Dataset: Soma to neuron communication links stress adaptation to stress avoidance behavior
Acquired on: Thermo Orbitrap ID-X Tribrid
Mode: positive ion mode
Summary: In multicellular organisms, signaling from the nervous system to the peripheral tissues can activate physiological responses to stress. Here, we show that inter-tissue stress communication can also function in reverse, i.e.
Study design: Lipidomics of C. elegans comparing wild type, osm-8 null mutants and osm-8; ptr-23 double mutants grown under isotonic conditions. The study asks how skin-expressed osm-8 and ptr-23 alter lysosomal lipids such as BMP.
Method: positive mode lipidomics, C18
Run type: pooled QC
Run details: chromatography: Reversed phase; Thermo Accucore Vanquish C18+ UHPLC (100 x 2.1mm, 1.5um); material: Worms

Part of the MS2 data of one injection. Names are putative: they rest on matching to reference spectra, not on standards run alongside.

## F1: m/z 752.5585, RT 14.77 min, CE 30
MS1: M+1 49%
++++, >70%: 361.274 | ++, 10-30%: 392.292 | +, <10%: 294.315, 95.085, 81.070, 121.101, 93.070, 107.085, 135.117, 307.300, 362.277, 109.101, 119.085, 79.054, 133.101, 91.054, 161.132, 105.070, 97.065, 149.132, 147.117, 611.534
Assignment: Ion formula C43H79NO7P+; adduct and structure open. Estimated probability 1.00.
Fragment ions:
392.292 C20H43NO4P+
361.274 C23H37O3+
307.300 C21H39O+
294.315 C20H40N+
135.117 C10H15+
121.101 C9H13+
119.085 C9H11+
109.101 C8H13+
107.085 C8H11+
95.085 C7H11+
93.070 C7H9+
81.070 C6H9+
79.054 C6H7+

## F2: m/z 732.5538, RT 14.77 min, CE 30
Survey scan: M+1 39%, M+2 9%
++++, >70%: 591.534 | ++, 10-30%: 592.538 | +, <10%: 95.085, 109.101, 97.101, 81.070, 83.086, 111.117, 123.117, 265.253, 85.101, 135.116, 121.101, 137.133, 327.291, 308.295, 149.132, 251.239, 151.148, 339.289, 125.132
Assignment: [M+H]+ of PE 35:1, C40H78NO8P (rule-based lipid annotation). Only the total of carbons and double bonds is known.
Fragment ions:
591.534 C38H71O4+
111.117 C8H15+
109.101 C8H13+
97.101 C7H13+
95.085 C7H11+
83.086 C6H11+
81.070 C6H9+

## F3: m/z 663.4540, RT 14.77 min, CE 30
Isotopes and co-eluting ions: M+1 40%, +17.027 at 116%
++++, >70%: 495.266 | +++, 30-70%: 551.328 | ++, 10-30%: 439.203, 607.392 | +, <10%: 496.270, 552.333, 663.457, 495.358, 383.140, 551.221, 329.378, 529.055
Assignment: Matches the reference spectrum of Tris(2,4-di-tert-butylphenyl)phosphate. Formula C42H63O4P, ion [M+H]+, structure CC(C)(C)c1ccc(OP(=O)(Oc2ccc(C(C)(C)C)cc2C(C)(C)C)Oc2ccc(C(C)(C)C)cc2C(C)(C)C)c(C(C)(C)C)c1.
Fragment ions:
663.457 precursor
551.328 C34H48O4P+
495.266 C30H40O4P+
439.203 C26H32O4P+
383.140 C22H24O4P+

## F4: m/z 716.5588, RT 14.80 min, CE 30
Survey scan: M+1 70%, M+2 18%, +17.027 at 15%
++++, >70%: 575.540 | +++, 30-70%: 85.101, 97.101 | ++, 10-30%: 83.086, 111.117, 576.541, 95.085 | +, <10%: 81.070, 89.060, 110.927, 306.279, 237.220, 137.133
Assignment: Ion formula C40H79NO7P+; adduct and structure open. Estimated probability 0.97.
Fragment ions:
575.540 C38H71O3+
306.279 C20H36NO+
237.220 C16H29O+
137.133 C10H17+
111.117 C8H15+
97.101 C7H13+
95.085 C7H11+
85.101 C6H13+
83.086 C6H11+
81.070 C6H9+

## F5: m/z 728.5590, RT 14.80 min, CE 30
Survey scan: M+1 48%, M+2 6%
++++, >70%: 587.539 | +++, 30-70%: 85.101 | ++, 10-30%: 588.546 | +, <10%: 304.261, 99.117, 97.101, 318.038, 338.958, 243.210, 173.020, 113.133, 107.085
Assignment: Ion C41H79NO7P+, likely [M+H]+ of C41H78NO7P; structure open. Estimated probability 0.97.
Fragment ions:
588.546 C35H75NO3P+
587.539 C39H71O3+
243.210 C18H27+
173.020 C3H10O6P+
113.133 C8H17+
107.085 C8H11+
99.117 C7H15+
97.101 C7H13+
85.101 C6H13+

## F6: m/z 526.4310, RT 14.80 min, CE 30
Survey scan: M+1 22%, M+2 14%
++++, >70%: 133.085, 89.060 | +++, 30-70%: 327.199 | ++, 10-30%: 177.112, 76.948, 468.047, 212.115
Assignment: Ion C27H60NO8+, likely [M+NH4]+ of C27H56O8; structure open. Class: Organooxygen compounds. Estimated probability 0.96.
Structure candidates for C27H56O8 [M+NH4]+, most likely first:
CCCCCCCCCCCCCOCCOCCOCCOCCOCCOCCOCCO: 19%
CCCCCCCCCCCC(C)OCCOCCOCCOCCOCCOCCOCCO (in silico): 10%
none of these: 71%

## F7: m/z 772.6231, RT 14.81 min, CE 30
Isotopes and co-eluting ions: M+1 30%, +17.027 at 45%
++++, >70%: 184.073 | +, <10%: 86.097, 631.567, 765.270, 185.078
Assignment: Lipid: PC O-36:2 (C44H86NO7P, [M+H]+).
Fragment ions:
184.073 C5H15NO4P+

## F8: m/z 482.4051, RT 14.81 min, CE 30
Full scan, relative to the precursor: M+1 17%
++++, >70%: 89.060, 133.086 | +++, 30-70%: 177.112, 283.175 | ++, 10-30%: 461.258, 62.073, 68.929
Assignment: Ion C25H56NO7+, likely [M+NH4]+ of C25H52O7; structure open. Estimated probability 0.91.
Fragment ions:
283.175 C12H27O7+
Structure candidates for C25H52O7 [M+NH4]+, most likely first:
CCCCCCCCCCCCCOCCOCCOCCOCCOCCOCCO: 28%
CCCCCCCCCCCC(C)OCCOCCOCCOCCOCCOCCO (in silico): 6%
none of these: 66%

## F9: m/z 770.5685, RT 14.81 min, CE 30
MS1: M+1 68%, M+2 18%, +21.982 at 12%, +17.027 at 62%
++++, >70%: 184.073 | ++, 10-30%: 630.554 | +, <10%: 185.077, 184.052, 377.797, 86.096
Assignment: Ion formula C43H81NO8P+; adduct and structure open. Estimated probability 1.00.
Fragment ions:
184.073 C5H15NO4P+

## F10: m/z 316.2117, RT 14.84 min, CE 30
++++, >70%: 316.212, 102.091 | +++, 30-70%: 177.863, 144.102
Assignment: Ion formula C16H30NO5+; adduct and structure open. Estimated probability 0.95.
Fragment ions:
316.212 precursor
144.102 C7H14NO2+
102.091 C5H12NO+

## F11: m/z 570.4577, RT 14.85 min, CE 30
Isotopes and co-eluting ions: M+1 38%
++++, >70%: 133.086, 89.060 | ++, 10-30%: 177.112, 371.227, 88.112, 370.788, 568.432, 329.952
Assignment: Ion C29H64NO9+, likely [M+NH4]+ of C29H60O9; structure open. Estimated probability 0.93.
Fragment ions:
371.227 C16H35O9+
177.112 C8H17O4+
133.086 C6H13O3+
89.060 C4H9O2+
Structure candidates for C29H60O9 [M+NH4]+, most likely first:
CCCCCCCCCCCC(C)OCCOCCOCCOCCOCCOCCOCCOCCO: 26%
CCCCCCCCCCCCCOCCOCCOCCOCCOCCOCCOCCOCCO: 14%
CCCCCCCCCCC(CC)OCCOCCOCCOCCOCCOCCOCCOCCO (in silico): 4%
CCCCCCC(CCCCCC)OCCOCCOCCOCCOCCOCCOCCOCCO (in silico): 3%
none of these: 53%

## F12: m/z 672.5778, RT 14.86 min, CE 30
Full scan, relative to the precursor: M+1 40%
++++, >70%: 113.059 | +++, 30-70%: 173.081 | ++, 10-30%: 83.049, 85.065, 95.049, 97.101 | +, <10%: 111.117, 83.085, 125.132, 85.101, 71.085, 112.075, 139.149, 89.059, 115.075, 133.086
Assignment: Ion formula probably C39H78NO7+. Estimated probability 0.82.
Fragment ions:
173.081 C8H13O4+
113.059 C6H9O2+
111.117 C8H15+
97.101 C7H13+
95.049 C6H7O+
85.065 C5H9O+
83.085 C6H11+
83.049 C5H7O+
